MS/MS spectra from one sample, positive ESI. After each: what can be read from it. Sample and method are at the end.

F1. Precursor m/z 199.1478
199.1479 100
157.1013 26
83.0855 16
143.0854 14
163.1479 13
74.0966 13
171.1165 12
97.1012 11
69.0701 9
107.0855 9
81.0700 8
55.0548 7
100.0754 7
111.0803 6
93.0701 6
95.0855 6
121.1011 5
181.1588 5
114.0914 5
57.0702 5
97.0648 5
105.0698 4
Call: The ion is C15H19+. Observed at 4.3 min.
Fragment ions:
  55.0548: C4H7+ (loss of C11H12)
  57.0702: C4H9+ (loss of C11H10)
  69.0701: C5H9+ (loss of C10H10)
  81.0700: C6H9+ (loss of C9H10)
  83.0855: C6H11+ (loss of C9H8)
  93.0701: C7H9+ (loss of C8H10)
  95.0855: C7H11+ (loss of C8H8)
  97.1012: C7H13+ (loss of C8H6)
  105.0698: C8H9+ (loss of C7H10)
  107.0855: C8H11+ (loss of C7H8)
  121.1011: C9H13+ (loss of C6H6)
  143.0854: C11H11+ (loss of C4H8)
  157.1013: C12H13+ (loss of C3H6)
  171.1165: C13H15+ (loss of C2H4)
  199.1479: C15H19+ precursor

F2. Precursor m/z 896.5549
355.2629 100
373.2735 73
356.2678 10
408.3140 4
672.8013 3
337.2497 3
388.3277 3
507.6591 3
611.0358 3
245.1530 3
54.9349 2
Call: No confident match or formula. Observed at 4.3 min.

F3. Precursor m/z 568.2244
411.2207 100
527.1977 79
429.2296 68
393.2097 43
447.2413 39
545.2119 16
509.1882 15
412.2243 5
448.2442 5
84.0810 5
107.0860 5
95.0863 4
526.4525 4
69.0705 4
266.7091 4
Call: No confident match or formula. Observed at 4.3 min.

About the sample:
Source: Mus musculus
Acquired on: Q Exactive
Treatment: BBS (control)
Material: stool
Sleep: ad libitum
Latitude and longitude as deposited: 42.06 N, 87.67 W
Method: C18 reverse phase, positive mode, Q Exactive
Time: pre sleep deprivation
Extract: methanol-water (1:1)
Strain: C57BL/6N
Study: ONR Primary - Stool
